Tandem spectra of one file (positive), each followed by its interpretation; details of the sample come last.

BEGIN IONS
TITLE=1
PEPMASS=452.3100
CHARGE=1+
67.0546 46 C5H7+
69.0702 22 C5H9+
81.0700 75 C6H9+
83.0605 22 C4H7N2+
84.0809 240
86.0966 25
93.0697 21 C7H9+
95.0603 68 C5H7N2+
95.0855 63 C7H11+
97.1015 22
109.1012 45 C8H13+
110.0713 999 C5H8N3+
121.1013 41 C9H13+
135.1168 45 C10H15+
156.0768 705 C6H10N3O2+
288.1978 35
435.2870 99
452.3123 787 C24H42N3O5+ (precursor)
END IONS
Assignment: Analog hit: His-CA | CC(CCC(=O)NC(Cc1c[nH]cn1)C(=O)O)C1CCC2C3C(O)CC4CC(O)CCC4(C)C3CC(O)C12C | [M+H-H2O]+ | delta -76.0313 | -C6H4. Ion formula C24H42N3O5+. The formula is firmer than the structure. RT = 229 s

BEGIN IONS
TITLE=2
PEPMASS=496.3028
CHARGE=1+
60.0813 27
70.0654 12
86.0965 129 C5H12N+
104.1069 245 C5H14NO+
120.0808 11
124.9998 55 C2H6O4P+
184.0733 999 C5H15NO4P+
185.0770 24
266.1514 17
478.2931 12
END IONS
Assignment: [M+H]+ of PC 15:0, C23H46NO8P. Estimated probability 0.95. RT = 220 s

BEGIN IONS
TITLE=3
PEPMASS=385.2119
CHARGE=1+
72.0811 459 C4H10N+
89.1073 12
107.0489 25
121.0648 164 C8H9O+
149.0598 305 C9H9O2+
150.0633 13
219.1494 51 C13H19N2O+
220.1334 999 C13H18NO2+
221.1369 55
237.1598 659 C13H21N2O2+
238.1632 35
385.2122 186 C22H29N2O4+ (precursor)
END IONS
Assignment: Ion formula C22H29N2O4+; adduct and structure open. Estimated probability 0.98. RT = 211 s

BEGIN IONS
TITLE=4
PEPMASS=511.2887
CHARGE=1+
70.0652 49 C4H8N+
72.0809 30 C4H10N+
86.0965 69 C5H12N+
89.0597 88
130.0656 75 C9H8N+
133.0859 43
138.0532 67 C5H9NNaO2+
142.0628 89 C8H9NNa+
154.0836 49 C6H13NNaO2+
188.0684 46 C9H11NNaO2+
282.1575 34 C15H21N3NaO+
285.1246 104
301.1518 195 C15H22N2NaO3+
368.2305 142 C20H31N3NaO2+
398.2078 228
414.2361 280 C21H33N3NaO4+ (C5H7NO lost)
415.2373 31
511.2898 999 C26H40N4NaO5+ (precursor)
END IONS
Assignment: Likely formula C26H40N4O5 ([M+Na]+, ion C26H40N4NaO5+). Likely class: Polypeptides. Estimated probability 0.98. RT = 212 s

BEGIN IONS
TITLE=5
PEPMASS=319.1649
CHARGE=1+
106.0650 35
124.0757 52 C7H10NO+
132.0806 29
135.0677 25
148.0757 952 C9H10NO+
149.0812 39
166.0863 999 C9H12NO2+
167.0895 52
176.0704 43 C10H10NO2+
194.0811 531 C10H12NO3+
195.0846 24
231.1494 51 C14H19N2O+ (C3H4O3 lost)
259.1442 43 C15H19N2O2+ (C2H4O2 lost)
273.1595 271 C16H21N2O2+ (CH2O2 lost)
274.1615 23
291.1705 32
301.1541 127 C17H21N2O3+ (H2O lost)
319.1641 29 C17H23N2O4+ (precursor)
END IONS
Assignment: Ion formula C17H23N2O4+; adduct and structure open. Estimated probability 1.00. RT = 212 s

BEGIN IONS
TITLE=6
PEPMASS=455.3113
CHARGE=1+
70.0654 70 C4H8N+
84.0809 528 C5H10N+
85.0285 78 C4H5O2+
86.0965 59 C5H12N+
93.0698 67 C7H9+
95.0856 69 C7H11+
107.0852 60 C8H11+
114.1275 91 C7H16N+
121.1012 110 C9H13+
130.0862 187 C6H12NO2+
147.1144 64
243.2070 64 C13H27N2O2+
290.2110 133 C18H28NO2+
392.2805 134 C23H38NO4+ (CH5NO2 lost)
419.2899 151 C24H39N2O4+ (2 H2O lost)
437.3011 999 C24H41N2O5+ (H2O lost)
438.3053 102
455.3173 210
END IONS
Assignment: Likely formula C24H42N2O6 ([M+H]+, ion C24H43N2O6+). Estimated probability 0.71. RT = 228 s

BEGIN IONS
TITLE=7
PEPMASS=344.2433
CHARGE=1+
79.0543 53 C6H7+
81.0700 54 C6H9+
93.0700 53 C7H9+
95.0856 60 C7H11+
97.1013 100 C7H13+
107.0855 61 C8H11+
121.1011 56 C9H13+
124.1120 98 C8H14N+
125.0960 113 C8H13O+
154.1227 53 C9H16NO+
170.1176 126 C9H16NO2+
189.1122 100 C9H17O4+
272.2003 75 C18H26NO+ (H8O4 lost)
290.2112 226 C18H28NO2+ (3 H2O lost)
291.1900 45
308.2216 419 C18H30NO3+ (2 H2O lost)
326.2326 187 C18H32NO4+ (H2O lost)
344.2433 999 C18H34NO5+ (precursor)
END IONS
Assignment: Ion formula C18H34NO5+; adduct and structure open. Estimated probability 0.99. RT = 209 s

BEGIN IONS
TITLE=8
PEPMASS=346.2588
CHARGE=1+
60.0448 999 C2H6NO+
95.0855 52 C7H11+
99.0802 70 C6H11O+
109.1012 60 C8H13+
125.0961 41 C8H13O+
130.1226 310 C7H16NO+
142.1226 137 C8H16NO+
154.1228 68 C9H16NO+
155.1063 52 C9H15O2+
160.1333 92 C8H18NO2+
172.1332 149 C9H18NO2+
173.1175 117 C9H17O3+
196.1332 121
211.1325 164
214.1451 54
293.2110 47 C18H29O3+ (2 H2O + NH3 lost)
328.2469 72 C18H34NO4+ (H2O lost)
346.2588 139 C18H36NO5+ (precursor)
END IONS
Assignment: Tentative composition C18H36NO5+. Another ion of the same compound would help confirm this. Estimated probability 0.88. RT = 218 s

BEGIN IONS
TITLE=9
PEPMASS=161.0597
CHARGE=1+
67.0545 18
79.0542 55 C6H7+ (C4H2O2 lost)
81.0697 21
91.0543 100 C7H7+ (C3H2O2 lost)
93.0697 23
103.0539 17
105.0698 422 C8H9+ (C2O2 lost)
115.0539 38 C9H7+ (CH2O2 lost)
116.0492 46
118.0410 49 C8H6O+•
119.0855 222
133.0650 104 C9H9O+ (CO lost)
133.1009 174
134.0598 111
143.0853 53
144.0440 60
146.0357 40
161.0597 999 C10H9O2+ (precursor)
END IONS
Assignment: Ion formula C10H9O2+; adduct and structure open. Estimated probability 1.00. RT = 228 s.
Candidates, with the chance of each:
  35% 2-Methoxycinnamic acid, COc1ccccc1C=CC(=O)O as [M+H-H2O]+
  3% 6-Methylcoumarin, Cc1ccc2oc(=O)ccc2c1 as [M+H]+
  62% not listed

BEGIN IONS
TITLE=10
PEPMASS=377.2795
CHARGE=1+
67.0546 128 C5H7+
70.0654 201 C4H8N+
72.0810 502 C4H10N+
109.1011 109 C8H13+
120.0808 111 C8H10N+
129.0698 102 C10H9+
145.0647 150 C10H9O+
147.0805 239 C10H11O+
175.0754 475 C11H11O2+
201.0910 645 C13H13O2+
215.1069 117
243.1747 135 C17H23O+
253.1579 127
271.1690 586
342.2428 824 C22H32NO2+ (H2O + NH3 lost)
359.2693 999 C22H35N2O2+ (H2O lost)
360.2753 128
377.2812 154 C22H37N2O3+ (precursor)
END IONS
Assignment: Likely formula C22H36N2O3 ([M+H]+, ion C22H37N2O3+). Estimated probability 0.90. RT = 221 s

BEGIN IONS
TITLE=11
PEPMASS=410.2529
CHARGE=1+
60.0812 184 C3H10N+
72.0810 30
84.0810 31
85.0285 999 C4H5O2+
100.0756 97 C5H10NO+
123.0440 376 C7H7O2+
144.1019 47 C7H14NO2+
147.0440 57 C9H7O2+
149.0597 107 C9H9O2+
163.0752 103 C10H11O2+
177.0548 110 C10H9O3+
178.0498 31
221.1543 43 C14H21O2+
249.1482 365 C15H21O3+
267.1578 42
351.1802 84 C19H27O6+ (C3H9N lost)
392.3274 75
410.2537 571 C22H36NO6+ (precursor)
END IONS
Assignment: Fragments are those of a acylcarnitine. Mass fits CAR 15:4;O2, C22H35NO6, as [M+H]+. RT = 227 s

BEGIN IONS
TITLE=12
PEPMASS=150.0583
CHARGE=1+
56.0500 964 C3H6N+ (C2H6O2S lost)
61.0111 357 C2H5S+ (C3H7NO2 lost)
74.0239 59 C2H4NO2+ (C3H8S lost)
74.0604 88 C3H8NO+ (C2H4OS lost)
79.0543 43
81.0701 76
87.0264 102 C4H7S+ (CH5NO2 lost)
91.0542 66
93.0699 149
95.0854 43
102.0550 280 C4H8NO2+ (CH4S lost)
104.0528 999 C4H10NS+ (CH2O2 lost)
105.0701 47
107.0855 101
121.0648 50
121.1013 63
133.0318 687 C5H9O2S+ (NH3 lost)
150.0572 111 C5H12NO2S+ (precursor)
END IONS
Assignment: Level 2: Methionine | C5H11NO2S | [M+H]+ | CSCCC(N)C(=O)O. Class: Organic acids and derivatives / Carboxylic acids and derivatives. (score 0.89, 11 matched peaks). RT = 214 s

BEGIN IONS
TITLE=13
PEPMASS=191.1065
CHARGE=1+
81.0702 110 C6H9+
91.0542 106 C7H7+
93.0699 153 C7H9+ (C5H6O2 lost)
103.0540 127 C8H7+ (C4H8O2 lost)
107.0493 92 C7H7O+ (C5H8O lost)
107.0856 144 C8H11+ (C4H4O2 lost)
117.0699 108 C9H9+ (C3H6O2 lost)
119.0856 149 C9H11+ (C3H4O2 lost)
121.1013 178 C9H13+ (C3H2O2 lost)
131.0493 168 C9H7O+ (C3H8O lost)
131.0856 311 C10H11+ (C2H4O2 lost)
135.1169 177 C10H15+ (C2O2 lost)
145.1012 409 C11H13+ (CH2O2 lost)
148.0520 102 C9H8O2+•
163.0753 174 C10H11O2+ (C2H4 lost)
163.1118 731 C11H15O+ (CO lost)
173.0963 400 C12H13O+ (H2O lost)
191.1066 999 C12H15O2+ (precursor)
END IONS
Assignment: Ion formula C12H15O2+; adduct and structure open. Estimated probability 1.00. RT = 212 s.
Candidates, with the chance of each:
  9% CCC=Cc1oc(O)c2c1CCC=C2 as [M+H]+
  5% O=C1CC2CCC(=O)C2CC=CCCO1 as [M+H-H2O]+
  4% O=C(O)CCCCCCC1=CC=CC1=O as [M+H-H2O]+ (in silico)
  82% not listed

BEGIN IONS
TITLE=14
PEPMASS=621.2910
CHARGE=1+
86.0966 245 C5H12N+
89.0596 237
124.0756 205 C7H10NO+
140.0704 576 C7H10NO2+
148.0757 593 C9H10NO+
164.0706 760 C9H10NO2+
166.0864 858 C9H12NO2+
287.1379 326 C16H19N2O3+
297.1223 342 C17H17N2O3+
311.1382 999 C18H19N2O3+
312.1441 261
313.1537 784 C18H21N2O3+
337.1189 476 C19H17N2O4+
338.1262 212 C19H18N2O4+•
339.1333 568 C19H19N2O4+
436.2238 501 C25H30N3O4+
452.2181 414 C25H30N3O5+
462.2018 276 C26H28N3O5+
END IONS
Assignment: Likely formula C33H40N4O8 ([M+H]+, ion C33H41N4O8+). Likely class: Tetrapyrroles and derivatives. Estimated probability 0.96. RT = 224 s

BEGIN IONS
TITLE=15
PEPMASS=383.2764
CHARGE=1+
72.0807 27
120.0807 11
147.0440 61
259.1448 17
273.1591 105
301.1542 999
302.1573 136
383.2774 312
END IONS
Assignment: Unassigned. RT = 224 s

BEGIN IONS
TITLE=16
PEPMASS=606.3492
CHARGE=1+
70.0653 72 C4H8N+
72.0811 236 C4H10N+
84.0808 49 C5H10N+
86.0966 209 C5H12N+
102.8476 24
120.0807 999 C8H10N+
193.8600 27
201.1234 765 C9H17N2O3+
211.2446 32
219.1498 244 C13H19N2O+
219.1899 28
229.1187 470 C10H17N2O4+
231.1713 41
247.1441 133 C14H19N2O2+
376.1873 286 C19H26N3O5+
404.1764 33
556.3855 34
END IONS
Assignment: Likely formula C30H47N5O8 ([M+H]+, ion C30H48N5O8+). Likely class: Carboxylic acids and derivatives. Estimated probability 0.99. RT = 229 s

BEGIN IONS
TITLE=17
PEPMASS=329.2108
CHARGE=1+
95.0854 96 C7H11+
107.0855 108 C8H11+
121.1013 171 C9H13+
135.1167 98 C10H15+
145.1014 140 C11H13+
147.1168 409 C11H15+
157.1017 100 C12H13+
159.1169 245 C12H15+
233.1173 152 C14H17O3+ (C7H12 lost)
239.1796 98 C18H23+ (C3H6O3 lost)
253.1951 754 C19H25+ (C2H4O3 lost)
254.2026 999 C19H26+•
255.2079 144
265.1960 105 C20H25+ (CH2O2 + H2O lost)
283.2053 119 C20H27O+ (CH2O2 lost)
311.1997 127 C21H27O2+ (H2O lost)
312.2532 103
329.2111 946 C21H29O3+ (precursor)
END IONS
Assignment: Ion formula C21H29O3+; adduct and structure open. Likely class: Steroids and steroid derivatives. Estimated probability 1.00. RT = 214 s

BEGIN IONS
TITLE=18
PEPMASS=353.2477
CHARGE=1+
81.0701 77 C6H9+
95.0855 97 C7H11+
129.0697 197 C10H9+
143.0857 78 C11H11+
145.1010 76 C11H13+
155.0856 82 C12H11+
157.1011 105 C12H13+
170.1093 78 C13H14+•
211.1482 486 C16H19+
229.1224 210 C15H17O2+
252.1868 130 C19H24+•
253.1584 245 C18H21O+
271.1689 193 C18H23O2+ (C6H10 lost)
285.1846 80 C19H25O2+ (C5H8 lost)
297.1848 100 C20H25O2+ (C4H8 lost)
317.2271 101 C24H29+ (2 H2O lost)
335.2357 312 C24H31O+ (H2O lost)
353.2462 999 C24H33O2+ (precursor)
END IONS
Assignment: Ion formula C24H33O2+; adduct and structure open. Likely class: Steroids and steroid derivatives. Estimated probability 0.94. RT = 215 s

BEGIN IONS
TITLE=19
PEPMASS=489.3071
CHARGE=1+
69.0703 35
70.0654 72 C4H8N+
86.0965 999 C5H12N+
87.0998 27
104.0528 31
116.0706 359 C5H10NO2+
120.0807 446 C8H10N+
172.1152 51
217.1371 131
229.1547 230 C11H21N2O3+
233.1648 648 C14H21N2O+
234.1680 37
245.1317 65 C19H17+
245.1857 50 C12H25N2O3+
261.1595 568 C15H21N2O2+
262.1625 39
329.2219 20
374.2440 41 C21H32N3O3+
END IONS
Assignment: Likely formula C26H40N4O5 ([M+H]+, ion C26H41N4O5+). Likely class: Polypeptides. Estimated probability 0.98. RT = 212 s.
Candidates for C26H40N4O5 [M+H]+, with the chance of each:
  9% CCC(C)C(N)C(=O)NC(Cc1ccccc1)C(=O)NC(C(=O)N1CCCC1C(=O)O)C(C)CC (in silico)
  3% CCC(C)C(N)C(=O)NC(Cc1ccccc1)C(=O)NC(CC(C)C)C(=O)N1CCCC1C(=O)O (in silico)
  3% CCC(C)C(NC(=O)C(Cc1ccccc1)NC(=O)C(N)CC(C)C)C(=O)N1CCCC1C(=O)O (in silico)
  85% not listed

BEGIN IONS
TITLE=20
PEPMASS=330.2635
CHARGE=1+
67.0546 65 C5H7+
69.0703 65 C5H9+
79.0544 38 C6H7+
81.0700 83 C6H9+
93.0699 71 C7H9+
95.0855 82 C7H11+
97.1011 46 C7H13+
107.0855 51 C8H11+
109.1012 54 C8H13+
119.0854 29 C9H11+
121.1011 76 C9H13+
123.0804 34 C8H11O+
135.1166 43 C10H15+
276.2321 50 C18H30NO+ (3 H2O lost)
294.2423 302 C18H32NO2+ (2 H2O lost)
312.2528 519 C18H34NO3+ (H2O lost)
313.2557 49
330.2637 999 C18H36NO4+ (precursor)
END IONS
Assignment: Likely formula C18H35NO4 ([M+H]+, ion C18H36NO4+). Estimated probability 0.81. RT = 212 s

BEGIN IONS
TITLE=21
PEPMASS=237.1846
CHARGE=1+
67.0545 99 C5H7+
69.0702 104 C5H9+
81.0701 372 C6H9+
83.0856 101 C6H11+
93.0699 109 C7H9+
95.0856 999 C7H11+
107.0856 185 C8H11+
109.1012 648 C8H13+
121.1012 514 C9H13+
123.1170 255 C9H15+
137.1327 120 C10H17+
159.1167 99 C12H15+ (C3H10O2 lost)
163.1116 133 C11H15O+ (C4H10O lost)
177.1272 150 C12H17O+ (C3H8O lost)
177.1641 198 C13H21+ (C2H4O2 lost)
219.1381 118
219.1743 99 C15H23O+ (H2O lost)
237.1835 437 C15H25O2+ (precursor)
END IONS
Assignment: Likely formula C15H24O2 ([M+H]+, ion C15H25O2+). Estimated probability 0.85. RT = 208 s

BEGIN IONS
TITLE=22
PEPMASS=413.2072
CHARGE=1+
70.0655 38
72.0811 60
86.0966 20
107.0491 22
115.0868 20 C5H11N2O+
117.0336 18 C8H5O+
145.0284 274 C9H5O2+
147.0441 15
149.0598 21 C9H9O2+
177.0547 999 C10H9O3+
178.0580 47
220.1336 107 C13H18NO2+
237.1598 297 C13H21N2O2+
263.1385 23 C14H19N2O3+
351.2517 17
395.2412 44
395.2929 15
413.2134 16
END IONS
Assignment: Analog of Diferuloyl putrescine (COc1cc(C=CC(=O)NCCCCNC(=O)C=Cc2ccc(O)c(OC)c2)ccc1O); mass difference -27.9949, -CO. Ion C23H29N2O5+, neutral C23H28N2O5. Treat the relationship as a lead only. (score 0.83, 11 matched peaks). RT = 213 s

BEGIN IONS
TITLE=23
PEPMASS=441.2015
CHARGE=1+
72.0811 28
89.1074 25
95.0853 11
117.0335 22 C8H5O+
145.0284 260 C9H5O2+
177.0546 999 C10H9O3+ feruloyl acylium
178.0581 42
246.0493 13
248.1280 42 C14H18NO3+ from *CCCCNC(=O)C=Cc1ccc(O)c(OC)c1
265.1545 258 C14H21N2O3+ from *NCCCCNC(=O)C=Cc1ccc(O)c(OC)c1
266.1578 24
291.1332 11 C15H19N2O4+ from *C(=O)NCCCCNC(=O)C=Cc1ccc(O)c(OC)c1
END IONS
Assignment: Diferuloyl putrescine, C24H28N2O6, [M+H]+, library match (level 2). SMILES COc1cc(C=CC(=O)NCCCCNC(=O)C=Cc2ccc(O)c(OC)c2)ccc1O. Compound class: Phenols. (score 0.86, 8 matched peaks). RT = 221 s

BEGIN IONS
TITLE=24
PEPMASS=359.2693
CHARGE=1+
67.0546 225 C5H7+
70.0655 274 C4H8N+
72.0810 573 C4H10N+
86.0965 178 C5H12N+
129.0696 161 C10H9+
145.0647 160 C10H9O+
147.0805 336 C10H11O+
175.0753 516 C11H11O2+
201.0910 701 C13H13O2+
201.1272 178 C14H17O+
206.1179 164 C12H16NO2+
215.1069 218 C14H15O2+
229.1220 185 C15H17O2+
243.1741 171 C17H23O+
271.1689 681 C18H23O2+ (C4H12N2 lost)
341.2479 152
342.2426 999 C22H32NO2+ (NH3 lost)
359.2695 812 C22H35N2O2+ (precursor)
END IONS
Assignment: Ion formula C22H35N2O2+; adduct and structure open. Another ion of the same compound would help confirm this. Estimated probability 0.91. RT = 223 s

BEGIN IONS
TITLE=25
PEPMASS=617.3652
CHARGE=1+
70.0654 991 C4H8N+
86.0965 767 C5H12N+
129.0657 125 C5H9N2O2+
141.0658 65 C6H9N2O2+
196.1447 219 C10H18N3O+
197.1284 387 C10H17N2O2+
214.1550 510 C10H20N3O2+
224.1394 198 C11H18N3O2+
225.1232 131 C11H17N2O3+
242.1497 465 C11H20N3O3+
263.1389 999 C14H19N2O3+
264.1414 64
292.2025 90 C16H26N3O2+
337.2209 97
338.2081 106 C17H28N3O4+
355.2341 437 C17H31N4O4+
356.2367 79
376.2241 69 C20H30N3O4+
END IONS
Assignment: Likely formula C31H48N6O7 ([M+H]+, ion C31H49N6O7+). Likely class: Polypeptides. Estimated probability 0.93. RT = 225 s

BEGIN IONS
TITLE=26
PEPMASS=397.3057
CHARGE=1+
67.0546 120 C5H7+
70.0655 92 C4H8N+
72.0810 670 C4H10N+
81.0700 179 C6H9+
95.0855 76 C7H11+
123.1170 109 C9H15+
151.0753 128 C9H11O2+
163.0752 114 C10H11O2+
245.1906 71
255.1750 88
273.1842 98
290.2118 117
344.2582 389 C22H34NO2+ (2 H2O + NH3 lost)
361.2851 556 C22H37N2O2+ (2 H2O lost)
362.2648 77
379.2953 999 C22H39N2O3+ (H2O lost)
380.2997 111
397.3068 448 C22H41N2O4+ (precursor)
END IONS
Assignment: Likely formula C22H40N2O4 ([M+H]+, ion C22H41N2O4+). Estimated probability 0.95. RT = 213 s

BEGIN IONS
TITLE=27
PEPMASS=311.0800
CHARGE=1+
65.0389 18 C5H5+
68.0498 69
92.0494 66 C6H6N+ from *c1ccc(N)cc1
108.0443 416 C6H6NO+
110.0600 19 C6H8NO+
127.0501 29 C5H7N2O2+
154.0612 39 C6H8N3O2+ from *Nc1cc(OC)nc(OC)n1
155.0688 53
156.0113 712 C6H6NO2S+ from *S(=O)(=O)c1ccc(N)cc1
156.0768 876 C6H10N3O2+ from *Nc1cc(OC)nc(OC)n1
157.0150 19
157.0810 22
173.0583 40
218.0231 121 C6H8N3O4S+ from *S(=O)(=O)Nc1cc(OC)nc(OC)n1
230.0794 34
236.0331 17
245.1031 199 C12H13N4O2+ (H2O2S lost)
311.0803 999 C12H15N4O4S+ (precursor)
END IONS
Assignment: C12H14N4O4S, seen as [M+H]+. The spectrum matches Sulfadimethoxine, COc1cc(NS(=O)(=O)c2ccc(N)cc2)nc(OC)n1 (MSI level 2). Belongs to Benzenoids / Benzene and substituted derivatives. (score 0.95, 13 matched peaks). RT = 219 s

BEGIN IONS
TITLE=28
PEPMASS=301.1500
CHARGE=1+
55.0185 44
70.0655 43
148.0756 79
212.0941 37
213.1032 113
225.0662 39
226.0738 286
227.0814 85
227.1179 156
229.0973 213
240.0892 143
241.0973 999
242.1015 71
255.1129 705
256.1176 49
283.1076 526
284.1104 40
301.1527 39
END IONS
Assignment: No confident match or formula. RT = 213 s

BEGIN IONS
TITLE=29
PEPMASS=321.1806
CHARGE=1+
55.0547 154 C4H7+
81.0700 138 C6H9+
83.0856 254 C6H11+
95.0854 130 C7H11+
108.0807 577 C7H10N+
109.1010 98 C8H13+
121.1012 98 C9H13+
126.0913 457 C7H12NO+
136.0757 202 C8H10NO+
150.0913 811 C9H12NO+
151.0753 699 C9H11O2+
168.1020 999 C9H14NO2+
178.0863 607 C10H12NO2+
196.0968 240 C10H14NO3+
229.1221 105 C15H17O2+ (C2H8N2O2 lost)
247.1327 218 C15H19O3+ (C2H6N2O lost)
275.1754 336 C16H23N2O2+ (CH2O2 lost)
303.1700 236 C17H23N2O3+ (H2O lost)
END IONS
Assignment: Likely formula C17H24N2O4 ([M+H]+, ion C17H25N2O4+). Estimated probability 0.88. RT = 221 s

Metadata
Species: Homo sapiens
Mass spectrometer: Q Exactive
Preparation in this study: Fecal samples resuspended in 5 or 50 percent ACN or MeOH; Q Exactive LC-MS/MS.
Run details: extract: 50% methanol; material: feces
Project: Fecal characterization test dataset
Keywords: feces
Accession: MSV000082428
